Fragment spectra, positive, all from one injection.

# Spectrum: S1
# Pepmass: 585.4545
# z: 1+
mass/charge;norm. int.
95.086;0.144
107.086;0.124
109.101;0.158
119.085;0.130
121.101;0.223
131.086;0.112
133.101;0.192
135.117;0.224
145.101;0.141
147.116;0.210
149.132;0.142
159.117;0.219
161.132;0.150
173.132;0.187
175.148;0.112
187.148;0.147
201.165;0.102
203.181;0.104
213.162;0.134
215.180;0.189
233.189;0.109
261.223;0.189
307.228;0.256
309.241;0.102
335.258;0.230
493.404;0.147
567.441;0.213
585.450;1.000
Ion formula C37H61O5+; adduct and structure open. Class: Glycerolipids. Retention 827 s.
Peak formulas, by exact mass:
  95.086 C7H11+
  107.086 C8H11+
  109.101 C8H13+
  119.085 C9H11+
  121.101 C9H13+
  131.086 C10H11+
  133.101 C10H13+
  135.117 C10H15+
  145.101 C11H13+
  147.116 C11H15+
  149.132 C11H17+
  159.117 C12H15+
  161.132 C12H17+
  173.132 C13H17+
  175.148 C13H19+
  187.148 C14H19+
  201.165 C15H21+
  203.181 C15H23+
  215.180 C16H23+
  261.223 C18H29O+
  307.228 C19H31O3+
  335.258 C21H35O3+
  493.404 C34H53O2+ loss of C3H8O3
  567.441 C37H59O4+ loss of H2O
  585.450 C37H61O5+ (precursor)

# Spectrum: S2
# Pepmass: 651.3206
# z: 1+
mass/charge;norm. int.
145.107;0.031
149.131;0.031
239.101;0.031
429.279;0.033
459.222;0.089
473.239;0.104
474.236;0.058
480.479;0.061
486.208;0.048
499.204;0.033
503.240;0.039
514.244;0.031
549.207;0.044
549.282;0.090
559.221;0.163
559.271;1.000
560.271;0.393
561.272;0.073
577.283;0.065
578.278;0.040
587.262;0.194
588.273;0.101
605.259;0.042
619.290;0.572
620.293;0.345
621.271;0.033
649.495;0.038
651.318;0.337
Ion C38H43N4O6+, likely [M+H]+ of C38H42N4O6; structure open. Class: Tetrapyrroles and derivatives. Retention 829 s.
Peak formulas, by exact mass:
  459.222 C30H27N4O+ loss of C8H16O5
  473.239 C24H33N4O6+ loss of C14H10
  486.208 C33H28NO3+ loss of C5H15N3O3
  559.271 C35H35N4O3+ loss of C3H8O3
  560.271 C36H36N2O4+•
  577.283 C35H37N4O4+ loss of C3H6O2
  619.290 C37H39N4O5+ loss of CH4O
  651.318 C38H43N4O6+ (precursor)

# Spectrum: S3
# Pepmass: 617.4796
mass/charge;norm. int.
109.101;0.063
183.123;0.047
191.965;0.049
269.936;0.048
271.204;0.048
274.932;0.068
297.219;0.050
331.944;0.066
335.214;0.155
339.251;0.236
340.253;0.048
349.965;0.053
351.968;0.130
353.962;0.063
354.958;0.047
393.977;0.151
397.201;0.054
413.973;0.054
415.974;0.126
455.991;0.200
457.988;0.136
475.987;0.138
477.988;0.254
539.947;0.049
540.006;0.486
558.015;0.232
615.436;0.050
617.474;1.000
Unknown. Retention 838 s.

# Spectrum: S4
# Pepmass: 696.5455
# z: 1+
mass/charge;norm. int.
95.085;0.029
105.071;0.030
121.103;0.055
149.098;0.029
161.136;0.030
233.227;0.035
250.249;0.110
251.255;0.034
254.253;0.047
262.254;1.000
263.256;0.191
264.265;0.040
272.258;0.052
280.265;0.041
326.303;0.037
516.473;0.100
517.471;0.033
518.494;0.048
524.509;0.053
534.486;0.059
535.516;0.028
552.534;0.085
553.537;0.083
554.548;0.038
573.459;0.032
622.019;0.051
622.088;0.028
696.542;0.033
Ion formula C40H74NO8+; adduct and structure open. Class: Sphingolipids. Retention 846 s.
Peak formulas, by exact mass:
  262.254 C18H32N+
  272.258 C16H34NO2+
  280.265 C18H34NO+
  518.494 C34H64NO2+ loss of C6H10O6
  552.534 C35H70NO3+ loss of C5H4O5
  553.537 C39H69O+ loss of CH5NO7
  696.542 C40H74NO8+ (precursor)

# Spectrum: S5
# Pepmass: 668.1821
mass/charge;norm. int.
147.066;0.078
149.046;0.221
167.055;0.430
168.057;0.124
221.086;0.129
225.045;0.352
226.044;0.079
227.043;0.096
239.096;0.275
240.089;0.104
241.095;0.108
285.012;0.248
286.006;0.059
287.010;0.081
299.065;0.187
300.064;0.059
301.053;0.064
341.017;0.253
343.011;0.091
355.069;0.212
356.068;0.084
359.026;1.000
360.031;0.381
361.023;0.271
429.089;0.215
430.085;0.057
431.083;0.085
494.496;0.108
No annotation. Retention 865 s.

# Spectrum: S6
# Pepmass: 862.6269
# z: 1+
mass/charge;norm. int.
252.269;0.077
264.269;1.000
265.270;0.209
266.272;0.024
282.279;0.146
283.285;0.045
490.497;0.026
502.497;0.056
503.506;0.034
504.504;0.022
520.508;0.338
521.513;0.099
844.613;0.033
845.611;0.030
Ion C46H88NO13+, likely [M+H]+ of C46H87NO13; structure open. Retention 867 s.
Peak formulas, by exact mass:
  252.269 C17H34N+
  264.269 C18H34N+
  282.279 C18H36NO+
  502.497 C34H64NO+
  520.508 C34H66NO2+

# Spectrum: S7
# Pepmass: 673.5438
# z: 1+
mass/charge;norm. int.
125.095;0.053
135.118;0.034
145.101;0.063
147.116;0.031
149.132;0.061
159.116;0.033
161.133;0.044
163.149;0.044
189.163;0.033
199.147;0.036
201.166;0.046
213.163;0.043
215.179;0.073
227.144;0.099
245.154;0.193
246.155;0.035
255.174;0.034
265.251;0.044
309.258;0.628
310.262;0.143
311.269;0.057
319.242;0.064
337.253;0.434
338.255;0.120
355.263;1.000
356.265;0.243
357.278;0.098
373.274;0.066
Ion C42H73O6+, likely [M+H]+ of C42H72O6; structure open. Class: Steroids and steroid derivatives. Retention 874 s.
Peak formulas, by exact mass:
  125.095 C8H13O+
  145.101 C11H13+
  149.132 C11H17+
  161.133 C12H17+
  163.149 C12H19+
  227.144 C16H19O+
  245.154 C16H21O2+
  309.258 C23H33+
  319.242 C24H31+
  337.253 C24H33O+
  355.263 C24H35O2+
  357.278 C24H37O2+
  373.274 C24H37O3+
Chance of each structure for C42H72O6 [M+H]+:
  CCCCCCC(O)CCCCCCCCCCC(=O)OC1CCC2(C)C(CCC3C2CC(=O)C2(C)C(C(C)CCC(=O)O)CCC32)C1 (in silico) (0.09)
  CCCCCCCCC=CCCCCCCCC(=O)OC1CCC2(C)C(C1)CC(O)C1C2CC(O)C2(C)C(C(C)CCC(=O)O)CCC12 (0.07)
  other (0.84)

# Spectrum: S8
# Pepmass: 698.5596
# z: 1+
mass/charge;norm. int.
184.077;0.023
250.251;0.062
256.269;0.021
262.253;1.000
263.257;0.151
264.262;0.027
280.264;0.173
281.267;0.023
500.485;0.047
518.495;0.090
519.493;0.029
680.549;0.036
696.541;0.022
Ion C40H76NO8+, likely [M+H]+ of C40H75NO8; structure open. Class: Sphingolipids. Retention 879 s.
Peak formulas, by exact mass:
  262.253 C18H32N+
  280.264 C18H34NO+
  500.485 C34H62NO+ loss of C6H14O7
  518.495 C34H64NO2+ loss of C6H12O6

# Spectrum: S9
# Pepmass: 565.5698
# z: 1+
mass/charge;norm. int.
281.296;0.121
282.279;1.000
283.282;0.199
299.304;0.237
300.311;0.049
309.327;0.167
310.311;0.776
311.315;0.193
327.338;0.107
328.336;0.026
Ion C36H73N2O2+, likely [M+H]+ of C36H72N2O2; structure open. Retention 899 s.
Peak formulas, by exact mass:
  281.296 C18H37N2+
  282.279 C18H36NO+
  309.327 C20H41N2+
  310.311 C20H40NO+
  327.338 C20H43N2O+
Chance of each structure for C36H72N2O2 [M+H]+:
  N-[2-(hexadecanoylamino)ethyl]octadecanamide, CCCCCCCCCCCCCCCCCC(=O)NCCNC(=O)CCCCCCCCCCCCCCC (0.60)
  other (0.40)

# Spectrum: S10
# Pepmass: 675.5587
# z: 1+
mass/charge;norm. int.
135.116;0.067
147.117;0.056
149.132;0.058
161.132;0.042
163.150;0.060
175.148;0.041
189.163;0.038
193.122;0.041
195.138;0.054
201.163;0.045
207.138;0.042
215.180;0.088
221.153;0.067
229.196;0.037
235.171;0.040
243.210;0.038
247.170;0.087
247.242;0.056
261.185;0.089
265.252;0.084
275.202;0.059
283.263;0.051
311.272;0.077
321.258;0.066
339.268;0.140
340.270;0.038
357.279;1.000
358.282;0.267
Ion formula C42H75O6+; adduct and structure open. Class: Steroids and steroid derivatives. Retention 909 s.
Peak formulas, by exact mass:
  135.116 C10H15+
  147.117 C11H15+
  149.132 C11H17+
  161.132 C12H17+
  175.148 C13H19+
  193.122 C12H17O2+
  195.138 C12H19O2+
  201.163 C15H21+
  207.138 C13H19O2+
  215.180 C16H23+
  221.153 C14H21O2+
  235.171 C15H23O2+
  247.170 C16H23O2+
  247.242 C18H31+
  261.185 C17H25O2+
  265.252 C18H33O+
  275.202 C18H27O2+
  283.263 C18H35O2+
  311.272 C23H35+
  321.258 C24H33+
  339.268 C24H35O+
  357.279 C24H37O2+

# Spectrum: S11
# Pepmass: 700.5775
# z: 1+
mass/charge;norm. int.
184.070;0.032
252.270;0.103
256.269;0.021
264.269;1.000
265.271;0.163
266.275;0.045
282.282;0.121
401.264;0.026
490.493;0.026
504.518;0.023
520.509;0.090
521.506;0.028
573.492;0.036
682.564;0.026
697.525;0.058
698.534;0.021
HexCer 18:1;O2/16:0, C40H77NO8, [M+H]+; hexosylceramide by its class-specific fragments. Retention 915 s.
Peak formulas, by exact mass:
  252.270 C17H34N+
  264.269 C18H34N+
  520.509 C34H66NO2+ loss of C6H12O6

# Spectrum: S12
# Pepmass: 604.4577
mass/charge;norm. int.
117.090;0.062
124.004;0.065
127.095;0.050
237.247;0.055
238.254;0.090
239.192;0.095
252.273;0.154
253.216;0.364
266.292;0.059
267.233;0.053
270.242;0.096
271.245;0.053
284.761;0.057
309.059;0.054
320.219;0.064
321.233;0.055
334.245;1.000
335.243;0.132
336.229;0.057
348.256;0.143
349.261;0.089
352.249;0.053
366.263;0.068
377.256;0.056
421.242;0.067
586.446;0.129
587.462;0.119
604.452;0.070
No annotation. Retention 915 s.

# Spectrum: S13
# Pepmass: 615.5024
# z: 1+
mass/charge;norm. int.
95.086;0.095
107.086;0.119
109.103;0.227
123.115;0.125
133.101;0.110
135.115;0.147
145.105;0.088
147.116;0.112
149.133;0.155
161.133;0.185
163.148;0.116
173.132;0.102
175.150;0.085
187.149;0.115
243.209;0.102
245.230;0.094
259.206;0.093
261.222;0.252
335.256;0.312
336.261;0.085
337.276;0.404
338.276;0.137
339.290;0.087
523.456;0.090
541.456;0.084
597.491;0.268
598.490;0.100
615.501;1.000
Tentative composition C39H67O5+. Retention 919 s.
Peak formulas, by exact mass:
  95.086 C7H11+
  107.086 C8H11+
  133.101 C10H13+
  147.116 C11H15+
  149.133 C11H17+
  161.133 C12H17+
  163.148 C12H19+
  187.149 C14H19+
  259.206 C18H27O+
  261.222 C18H29O+
  337.276 C21H37O3+
  339.290 C21H39O3+
  597.491 C39H65O4+ loss of H2O
  615.501 C39H67O5+ (precursor)

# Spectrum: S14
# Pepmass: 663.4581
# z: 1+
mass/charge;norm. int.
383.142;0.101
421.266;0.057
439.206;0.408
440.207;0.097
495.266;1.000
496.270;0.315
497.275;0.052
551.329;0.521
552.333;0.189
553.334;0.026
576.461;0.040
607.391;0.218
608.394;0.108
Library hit: Tris(2,4-di-tert-butylphenyl)phosphate; C42H63O4P; [M+H]+; CC(C)(C)c1ccc(OP(=O)(Oc2ccc(C(C)(C)C)cc2C(C)(C)C)Oc2ccc(C(C)(C)C)cc2C(C)(C)C)c(C(C)(C)C)c1. Belongs to Organic acids and derivatives > Organic phosphoric acids and derivatives. Retention 937 s.
Peak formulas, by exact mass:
  383.142 C22H24O4P+
  439.206 C26H32O4P+
  495.266 C30H40O4P+ loss of C12H24
  551.329 C34H48O4P+ loss of C8H16
  607.391 C38H56O4P+ loss of C4H8

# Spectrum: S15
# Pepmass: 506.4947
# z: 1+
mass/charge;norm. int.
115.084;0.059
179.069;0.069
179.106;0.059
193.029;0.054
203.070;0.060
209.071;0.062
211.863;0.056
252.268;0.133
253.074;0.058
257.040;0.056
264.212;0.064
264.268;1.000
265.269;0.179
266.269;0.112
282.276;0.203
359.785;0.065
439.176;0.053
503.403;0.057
Level 3: Cer 18:1;O2/15:0 | C33H65NO3 | [M+H-H2O]+. Retention 977 s.
Peak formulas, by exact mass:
  252.268 C17H34N+
  264.268 C18H34N+

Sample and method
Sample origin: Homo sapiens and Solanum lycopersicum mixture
Acquired on: maXis
Extract: 70/30 methanol/water, SPE Oasis HLB
Serum percent: 20
Material: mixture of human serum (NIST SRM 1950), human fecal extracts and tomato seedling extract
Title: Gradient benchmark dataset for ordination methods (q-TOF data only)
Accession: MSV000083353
